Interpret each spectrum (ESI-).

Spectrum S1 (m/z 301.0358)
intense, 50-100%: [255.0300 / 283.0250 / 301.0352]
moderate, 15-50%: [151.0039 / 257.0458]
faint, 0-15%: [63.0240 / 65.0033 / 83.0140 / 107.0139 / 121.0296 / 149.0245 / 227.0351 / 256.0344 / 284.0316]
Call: Ion formula C15H9O7-; adduct and structure open. Energy setting: 27.5.
Peak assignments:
- 301.0352 C15H9O7- (precursor)
- 257.0458 C14H9O5-
- 227.0351 C13H7O4-
- 149.0245 C8H5O3-
- 121.0296 C7H5O2-
- 83.0140 C4H3O2-
- 65.0033 C4HO-
- 63.0240 C5H3-

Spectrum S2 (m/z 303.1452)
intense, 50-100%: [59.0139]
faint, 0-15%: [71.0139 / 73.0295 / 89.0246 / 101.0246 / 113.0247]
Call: C14H23O7-; most likely C14H24O7 as [M-H]-. No structure assigned. Class: Fatty Acyls. Energy setting: 27.5.
Peak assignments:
- 113.0247 C5H5O3-
- 101.0246 C4H5O3-
- 89.0246 C3H5O3-
- 73.0295 C3H5O2-
- 71.0139 C3H3O2-
- 59.0139 C2H3O2-
Candidates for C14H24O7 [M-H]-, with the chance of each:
- CCC=CCCOC1OC(COC(C)=O)C(O)C(O)C1O (in silico): 0.15
- not listed: 0.85

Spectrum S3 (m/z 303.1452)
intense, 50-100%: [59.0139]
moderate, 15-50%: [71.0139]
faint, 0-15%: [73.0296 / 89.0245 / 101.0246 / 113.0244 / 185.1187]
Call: Ion formula C14H23O7-; adduct and structure open. Class: Fatty Acyls. Energy setting: 27.5.
Peak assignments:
- 185.1187 C10H17O3-
- 113.0244 C5H5O3-
- 101.0246 C4H5O3-
- 89.0245 C3H5O3-
- 73.0296 C3H5O2-
- 71.0139 C3H3O2-
- 59.0139 C2H3O2-

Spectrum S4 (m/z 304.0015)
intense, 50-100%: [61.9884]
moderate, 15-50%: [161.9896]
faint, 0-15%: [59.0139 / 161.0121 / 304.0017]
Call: No confident match or formula. Energy setting: 27.5.

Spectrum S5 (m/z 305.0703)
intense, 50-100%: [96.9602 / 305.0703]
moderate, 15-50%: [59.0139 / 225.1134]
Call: C12H17O7S-; most likely C12H18O7S as [M-H]-. No structure assigned. Energy setting: 27.5.
Peak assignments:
- 305.0703 C12H17O7S- (precursor)
- 225.1134 C12H17O4-
- 96.9602 HO4S-
- 59.0139 C2H3O2-
Candidates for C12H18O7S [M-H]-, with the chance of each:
- Sulfo jasmonate, O=C(O)CC1CCC(=O)C1CC=CCCOS(=O)(=O)O: 0.30
- CC(C=CCC1C(=O)CCC1CC(=O)O)OS(=O)(=O)O: 0.07
- not listed: 0.63

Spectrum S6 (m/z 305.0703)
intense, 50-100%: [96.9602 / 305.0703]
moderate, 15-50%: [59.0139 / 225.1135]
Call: C12H17O7S-; most likely C12H18O7S as [M-H]-. No structure assigned. Energy setting: 27.5.
Peak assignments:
- 305.0703 C12H17O7S- (precursor)
- 225.1135 C12H17O4-
- 96.9602 HO4S-
- 59.0139 C2H3O2-
Candidates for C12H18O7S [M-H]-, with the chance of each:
- Sulfo jasmonate, O=C(O)CC1CCC(=O)C1CC=CCCOS(=O)(=O)O: 0.30
- CC(C=CCC1C(=O)CCC1CC(=O)O)OS(=O)(=O)O: 0.07
- not listed: 0.63

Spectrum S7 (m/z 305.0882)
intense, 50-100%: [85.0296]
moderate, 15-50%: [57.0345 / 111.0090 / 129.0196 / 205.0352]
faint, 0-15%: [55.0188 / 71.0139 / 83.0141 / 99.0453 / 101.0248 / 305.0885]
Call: C12H17O9-; most likely C12H18O9 as [M-H]-. No structure assigned. Energy setting: 27.5.
Peak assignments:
- 305.0885 C12H17O9- (precursor)
- 205.0352 C7H9O7-
- 129.0196 C5H5O4-
- 111.0090 C5H3O3-
- 101.0248 C4H5O3-
- 99.0453 C5H7O2-
- 85.0296 C4H5O2-
- 83.0141 C4H3O2-
- 71.0139 C3H3O2-
- 57.0345 C3H5O-
- 55.0188 C3H3O-

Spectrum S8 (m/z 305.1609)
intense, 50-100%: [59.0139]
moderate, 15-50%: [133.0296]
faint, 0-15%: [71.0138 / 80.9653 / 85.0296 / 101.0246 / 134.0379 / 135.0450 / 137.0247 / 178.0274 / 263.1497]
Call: C14H25O7-; most likely C14H26O7 as [M-H]-. No structure assigned. Class: Fatty Acyls. Energy setting: 27.5.
Peak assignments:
- 263.1497 C12H23O6-
- 137.0247 C7H5O3-
- 135.0450 C8H7O2-
- 133.0296 C8H5O2-
- 101.0246 C4H5O3-
- 85.0296 C4H5O2-
- 71.0138 C3H3O2-
- 59.0139 C2H3O2-

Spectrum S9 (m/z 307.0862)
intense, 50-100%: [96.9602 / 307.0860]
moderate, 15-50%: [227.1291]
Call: C12H19O7S-; most likely C12H20O7S as [M-H]-. No structure assigned. Energy setting: 27.5.
Peak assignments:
- 307.0860 C12H19O7S- (precursor)
- 227.1291 C12H19O4-
- 96.9602 HO4S-

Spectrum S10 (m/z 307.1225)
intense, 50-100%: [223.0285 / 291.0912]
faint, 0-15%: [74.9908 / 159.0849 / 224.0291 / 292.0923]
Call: C13H23O6S- fits the precursor and fragments; [M-H]- of C13H24O6S. Structure not assigned. Energy setting: 27.5.
Peak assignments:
- 291.0912 C12H19O6S-
- 223.0285 C7H11O6S-
- 159.0849 C8H15OS-
- 74.9908 C2H3OS-

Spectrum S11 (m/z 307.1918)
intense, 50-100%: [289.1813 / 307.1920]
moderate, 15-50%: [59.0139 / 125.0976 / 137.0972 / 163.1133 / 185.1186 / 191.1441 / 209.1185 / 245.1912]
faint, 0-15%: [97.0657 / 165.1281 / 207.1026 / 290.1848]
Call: Ion formula C18H27O4-; adduct and structure open. Energy setting: 27.5.
Peak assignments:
- 307.1920 C18H27O4- (precursor)
- 289.1813 C18H25O3-
- 245.1912 C17H25O-
- 209.1185 C12H17O3-
- 207.1026 C12H15O3-
- 191.1441 C13H19O-
- 185.1186 C10H17O3-
- 165.1281 C11H17O-
- 163.1133 C11H15O-
- 137.0972 C9H13O-
- 125.0976 C8H13O-
- 97.0657 C6H9O-
- 59.0139 C2H3O2-

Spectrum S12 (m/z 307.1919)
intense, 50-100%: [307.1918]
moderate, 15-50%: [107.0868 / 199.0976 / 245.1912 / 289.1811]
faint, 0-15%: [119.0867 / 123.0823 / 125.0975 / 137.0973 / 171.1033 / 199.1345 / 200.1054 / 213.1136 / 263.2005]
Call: Ion formula C18H27O4-; adduct and structure open. Class: Fatty Acyls. Energy setting: 27.5.
Peak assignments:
- 307.1918 C18H27O4- (precursor)
- 289.1811 C18H25O3-
- 245.1912 C17H25O-
- 213.1136 C11H17O4-
- 199.1345 C11H19O3-
- 199.0976 C10H15O4-
- 171.1033 C9H15O3-
- 137.0973 C9H13O-
- 125.0975 C8H13O-
- 123.0823 C8H11O-
- 119.0867 C9H11-
- 107.0868 C8H11-

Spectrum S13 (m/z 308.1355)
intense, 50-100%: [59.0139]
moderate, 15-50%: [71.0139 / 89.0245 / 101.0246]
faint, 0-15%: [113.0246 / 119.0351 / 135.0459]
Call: Ion formula probably C12H22NO8-. Energy setting: 27.5.
Peak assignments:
- 135.0459 C8H7O2-
- 119.0351 C4H7O4-
- 113.0246 C5H5O3-
- 101.0246 C4H5O3-
- 89.0245 C3H5O3-
- 71.0139 C3H3O2-
- 59.0139 C2H3O2-

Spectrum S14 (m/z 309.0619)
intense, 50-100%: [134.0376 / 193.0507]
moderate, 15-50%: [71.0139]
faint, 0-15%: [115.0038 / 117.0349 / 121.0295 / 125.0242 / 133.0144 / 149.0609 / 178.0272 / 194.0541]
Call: [M-H]-, C14H14O8, COc1cc(C=CC(=O)OC(CC(=O)O)C(=O)O)ccc1O, feruloyl malate [level 2]. (Phenylpropanoids and polyketides > Cinnamic acids and derivatives). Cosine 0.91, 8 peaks. Energy setting: 27.5.
Peak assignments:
- 193.0507 C10H9O4- (piece *OC(=O)C=Cc1ccc(O)c(OC)c1)
- 149.0609 C9H9O2- (piece *C=Cc1ccc(O)c(OC)c1)
- 134.0376 C8H6O2-•
- 133.0144 C4H5O5- (piece *OC(CC(=O)O)C(=O)O)
- 117.0349 C8H5O-
- 115.0038 C4H3O4- (piece *C(CC(=O)O)C(=O)O)
- 71.0139 C3H3O2-

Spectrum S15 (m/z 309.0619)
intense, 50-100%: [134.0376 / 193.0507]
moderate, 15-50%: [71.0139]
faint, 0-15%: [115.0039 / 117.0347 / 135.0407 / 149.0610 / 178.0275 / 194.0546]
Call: [M-H]-, C14H14O8, COc1cc(C=CC(=O)OC(CC(=O)O)C(=O)O)ccc1O, feruloyl malate [level 2]. (Cinnamic acids and derivatives). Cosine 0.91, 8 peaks. Energy setting: 27.5.
Peak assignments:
- 193.0507 C10H9O4- (piece *OC(=O)C=Cc1ccc(O)c(OC)c1)
- 149.0610 C9H9O2- (piece *C=Cc1ccc(O)c(OC)c1)
- 134.0376 C8H6O2-•
- 117.0347 C8H5O-
- 115.0039 C4H3O4- (piece *C(CC(=O)O)C(=O)O)
- 71.0139 C3H3O2-

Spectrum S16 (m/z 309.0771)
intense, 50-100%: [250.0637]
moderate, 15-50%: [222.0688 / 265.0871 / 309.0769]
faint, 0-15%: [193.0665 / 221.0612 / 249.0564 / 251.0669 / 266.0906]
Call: C18H13O5-; most likely C18H14O5 as [M-H]-. No structure assigned. Energy setting: 27.5.
Peak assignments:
- 309.0769 C18H13O5- (precursor)
- 265.0871 C17H13O3-
- 250.0637 C16H10O3-•
- 249.0564 C16H9O3-
- 222.0688 C15H10O2-•
- 221.0612 C15H9O2-
- 193.0665 C14H9O-

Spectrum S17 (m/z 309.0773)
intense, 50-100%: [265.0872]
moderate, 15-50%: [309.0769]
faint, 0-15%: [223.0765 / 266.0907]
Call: C18H13O5-; most likely C18H14O5 as [M-H]-. No structure assigned. Energy setting: 27.5.
Peak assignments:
- 309.0769 C18H13O5- (precursor)
- 265.0872 C17H13O3-
- 223.0765 C15H11O2-

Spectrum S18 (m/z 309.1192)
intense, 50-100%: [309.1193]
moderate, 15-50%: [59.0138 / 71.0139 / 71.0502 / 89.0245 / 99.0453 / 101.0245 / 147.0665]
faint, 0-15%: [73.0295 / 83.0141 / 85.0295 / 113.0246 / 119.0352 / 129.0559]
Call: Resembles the [M-H]- spectrum of Trehalose (OCC1OC(OC2OC(CO)C(O)C(O)C2O)C(O)C(O)C1O, m/z 341.1089); the precursor differs by -O2. That gives C12H22O9 ([M-H]-). Probably two oxygens fewer; the site is not known. The link is tentative. Energy setting: 27.5.
Peak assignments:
- 309.1193 C12H21O9- (precursor)
- 147.0665 C6H11O4-
- 129.0559 C6H9O3-
- 119.0352 C4H7O4-
- 113.0246 C5H5O3-
- 101.0245 C4H5O3-
- 99.0453 C5H7O2-
- 89.0245 C3H5O3-
- 85.0295 C4H5O2-
- 83.0141 C4H3O2-
- 73.0295 C3H5O2-
- 71.0139 C3H3O2-
- 59.0138 C2H3O2-

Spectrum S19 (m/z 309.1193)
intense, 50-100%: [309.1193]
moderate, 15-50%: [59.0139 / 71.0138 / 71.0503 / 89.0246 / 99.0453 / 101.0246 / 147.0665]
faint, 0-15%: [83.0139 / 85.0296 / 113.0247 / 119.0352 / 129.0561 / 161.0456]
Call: Level 3: related to the [M-H]- ion of Trehalose, OCC1OC(OC2OC(CO)C(O)C(O)C2O)C(O)C(O)C1O, with -O2 (-31.9898 Da). Ion C12H21O9-, neutral C12H22O9. Likely change: two oxygens fewer. The link is tentative. Energy setting: 27.5.
Peak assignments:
- 309.1193 C12H21O9- (precursor)
- 161.0456 C6H9O5-
- 147.0665 C6H11O4-
- 129.0561 C6H9O3-
- 119.0352 C4H7O4-
- 113.0247 C5H5O3-
- 101.0246 C4H5O3-
- 99.0453 C5H7O2-
- 89.0246 C3H5O3-
- 85.0296 C4H5O2-
- 83.0139 C4H3O2-
- 71.0138 C3H3O2-
- 59.0139 C2H3O2-

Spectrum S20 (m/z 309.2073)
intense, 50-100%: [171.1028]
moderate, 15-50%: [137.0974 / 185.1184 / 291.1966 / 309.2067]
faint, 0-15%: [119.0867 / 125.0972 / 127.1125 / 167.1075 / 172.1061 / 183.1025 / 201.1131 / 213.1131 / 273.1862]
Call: Level 3: related to FA 18:2;O3, with -H2O (-18.0106 Da). That gives C18H29O4-. The link is tentative. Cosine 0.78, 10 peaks. Energy setting: 27.5.
Peak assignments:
- 309.2067 C18H29O4- (precursor)
- 291.1966 C18H27O3-
- 273.1862 C18H25O2-
- 213.1131 C11H17O4-
- 201.1131 C10H17O4-
- 185.1184 C10H17O3-
- 183.1025 C10H15O3-
- 171.1028 C9H15O3-
- 167.1075 C10H15O2-
- 137.0974 C9H13O-
- 125.0972 C8H13O-
- 119.0867 C9H11-

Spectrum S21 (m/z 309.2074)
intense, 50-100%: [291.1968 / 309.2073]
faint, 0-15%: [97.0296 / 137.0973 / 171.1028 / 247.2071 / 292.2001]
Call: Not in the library, but it fragments like FA 18:2;O offset by +13.9793 = +O -H2. Formula C18H30O4, [M-H]-. The link is tentative. Energy setting: 27.5.
Peak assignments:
- 309.2073 C18H29O4- (precursor)
- 291.1968 C18H27O3-
- 247.2071 C17H27O-
- 171.1028 C9H15O3-
- 137.0973 C9H13O-

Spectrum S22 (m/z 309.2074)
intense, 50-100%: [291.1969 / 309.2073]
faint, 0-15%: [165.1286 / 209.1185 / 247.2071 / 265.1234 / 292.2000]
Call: Ion formula C18H29O4-; adduct and structure open. Energy setting: 27.5.
Peak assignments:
- 309.2073 C18H29O4- (precursor)
- 291.1969 C18H27O3-
- 247.2071 C17H27O-
- 209.1185 C12H17O3-
- 165.1286 C11H17O-

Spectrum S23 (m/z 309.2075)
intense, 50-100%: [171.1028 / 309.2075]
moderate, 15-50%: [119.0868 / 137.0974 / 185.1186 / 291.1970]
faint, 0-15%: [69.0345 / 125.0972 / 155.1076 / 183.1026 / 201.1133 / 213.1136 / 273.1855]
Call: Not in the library, but it fragments like FA 18:2;O3 offset by -18.0106 = -H2O. That gives C18H29O4-. The formula is firmer than the structure. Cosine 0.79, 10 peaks. Energy setting: 27.5.
Peak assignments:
- 309.2075 C18H29O4- (precursor)
- 291.1970 C18H27O3-
- 213.1136 C11H17O4-
- 201.1133 C10H17O4-
- 185.1186 C10H17O3-
- 183.1026 C10H15O3-
- 171.1028 C9H15O3-
- 155.1076 C9H15O2-
- 137.0974 C9H13O-
- 125.0972 C8H13O-
- 119.0868 C9H11-
- 69.0345 C4H5O-

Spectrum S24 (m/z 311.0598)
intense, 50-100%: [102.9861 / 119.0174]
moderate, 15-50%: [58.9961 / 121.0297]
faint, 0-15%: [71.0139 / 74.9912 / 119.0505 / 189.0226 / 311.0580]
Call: Ion formula probably C14H15O6S-. Energy setting: 27.5.
Peak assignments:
- 311.0580 C14H15O6S- (precursor)
- 189.0226 C7H9O4S-
- 121.0297 C7H5O2-
- 119.0505 C8H7O-
- 119.0174 C4H7O2S-
- 102.9861 C3H3O2S-
- 74.9912 C2H3OS-
- 71.0139 C3H3O2-
- 58.9961 C2H3S-

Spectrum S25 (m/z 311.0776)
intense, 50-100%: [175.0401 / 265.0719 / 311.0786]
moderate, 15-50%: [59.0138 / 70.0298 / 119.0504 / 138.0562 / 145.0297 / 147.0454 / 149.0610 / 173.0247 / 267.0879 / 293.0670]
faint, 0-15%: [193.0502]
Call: Ion formula C14H15O8-; adduct and structure open. Energy setting: 27.5.
Peak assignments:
- 311.0786 C14H15O8- (precursor)
- 293.0670 C14H13O7-
- 267.0879 C13H15O6-
- 265.0719 C13H13O6-
- 193.0502 C10H9O4-
- 175.0401 C10H7O3-
- 149.0610 C9H9O2-
- 147.0454 C9H7O2-
- 145.0297 C9H5O2-
- 119.0504 C8H7O-
- 59.0138 C2H3O2-

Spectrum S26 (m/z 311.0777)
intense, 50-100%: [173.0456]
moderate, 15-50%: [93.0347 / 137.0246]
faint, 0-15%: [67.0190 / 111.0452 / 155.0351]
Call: Level 3: related to the [M-H]- ion of 4-P-Coumaroylquinic acid, O=C(C=Cc1ccc(O)cc1)OC1C(O)CC(O)(C(=O)O)CC1O, with -C2H2 (-26.0157 Da). Likely C14H16O8, observed as [M-H]-. Reads as C2H2 fewer. Energy setting: 27.5.
Peak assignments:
- 173.0456 C7H9O5-
- 155.0351 C7H7O4-
- 137.0246 C7H5O3-
- 111.0452 C6H7O2-
- 93.0347 C6H5O-
- 67.0190 C4H3O-

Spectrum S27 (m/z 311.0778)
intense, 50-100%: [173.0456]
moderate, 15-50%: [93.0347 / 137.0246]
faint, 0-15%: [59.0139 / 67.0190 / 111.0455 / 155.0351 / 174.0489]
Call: Level 3: related to the [M-H]- ion of 4-P-Coumaroylquinic acid, O=C(C=Cc1ccc(O)cc1)OC1C(O)CC(O)(C(=O)O)CC1O, with -C2H2 (-26.0157 Da). So [M-H]- of C14H16O8. Suggests C2H2 fewer. Energy setting: 27.5.
Peak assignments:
- 173.0456 C7H9O5-
- 155.0351 C7H7O4-
- 137.0246 C7H5O3-
- 111.0455 C6H7O2-
- 93.0347 C6H5O-
- 67.0190 C4H3O-
- 59.0139 C2H3O2-

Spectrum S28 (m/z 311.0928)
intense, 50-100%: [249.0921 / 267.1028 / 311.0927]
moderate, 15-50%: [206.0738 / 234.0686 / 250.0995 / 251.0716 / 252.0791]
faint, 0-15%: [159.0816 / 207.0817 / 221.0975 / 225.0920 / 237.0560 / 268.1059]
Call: Ion formula C18H15O5-; adduct and structure open. Energy setting: 27.5.
Peak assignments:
- 311.0927 C18H15O5- (precursor)
- 267.1028 C17H15O3-
- 252.0791 C16H12O3-•
- 251.0716 C16H11O3-
- 249.0921 C17H13O2-
- 237.0560 C15H9O3-
- 234.0686 C16H10O2-•
- 225.0920 C15H13O2-
- 221.0975 C16H13O-
- 207.0817 C15H11O-
- 206.0738 C15H10O-•
- 159.0816 C11H11O-

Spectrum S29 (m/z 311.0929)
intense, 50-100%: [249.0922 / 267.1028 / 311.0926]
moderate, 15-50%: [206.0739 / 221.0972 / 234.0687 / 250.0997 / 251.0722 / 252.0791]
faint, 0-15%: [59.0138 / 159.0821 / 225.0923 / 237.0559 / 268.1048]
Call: Ion formula C18H15O5-; adduct and structure open. Energy setting: 27.5.
Peak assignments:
- 311.0926 C18H15O5- (precursor)
- 267.1028 C17H15O3-
- 252.0791 C16H12O3-•
- 251.0722 C16H11O3-
- 250.0997 C17H14O2-•
- 249.0922 C17H13O2-
- 237.0559 C15H9O3-
- 234.0687 C16H10O2-•
- 225.0923 C15H13O2-
- 221.0972 C16H13O-
- 206.0739 C15H10O-•
- 159.0821 C11H11O-
- 59.0138 C2H3O2-

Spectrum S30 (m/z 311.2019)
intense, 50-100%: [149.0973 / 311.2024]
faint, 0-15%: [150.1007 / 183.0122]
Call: C21H27O2-; most likely C21H28O2 as [M-H]-. No structure assigned. Class: Benzene and substituted derivatives. Energy setting: 27.5.
Peak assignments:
- 311.2024 C21H27O2- (precursor)
- 149.0973 C10H13O-
Candidates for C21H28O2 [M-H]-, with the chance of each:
- 4-tert-butyl-2-[(5-tert-butyl-2-hydroxyphenyl)methyl]phenol, CC(C)(C)c1ccc(O)c(Cc2cc(C(C)(C)C)ccc2O)c1: 0.13
- Cc1ccc(C(C)C)c(O)c1Cc1c(C)ccc(C(C)C)c1O: 0.09
- 2-tert-butyl-6-[(3-tert-butyl-2-hydroxyphenyl)methyl]phenol, CC(C)(C)c1cccc(Cc2cccc(C(C)(C)C)c2O)c1O: 0.05
- 4-butan-2-yl-2-[(5-butan-2-yl-2-hydroxyphenyl)methyl]phenol, CCC(C)c1ccc(O)c(Cc2cc(C(C)CC)ccc2O)c1: 0.04
- Cc1cc(Cc2cc(C)c(C(C)C)cc2O)c(O)cc1C(C)C: 0.03
- not listed: 0.66

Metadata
Source given for the study: Juncus setchuensis
Instrument: Q Exactive
Title: Reference metabolome of Juncus setchuensis, several tissues, redundant spectra removed
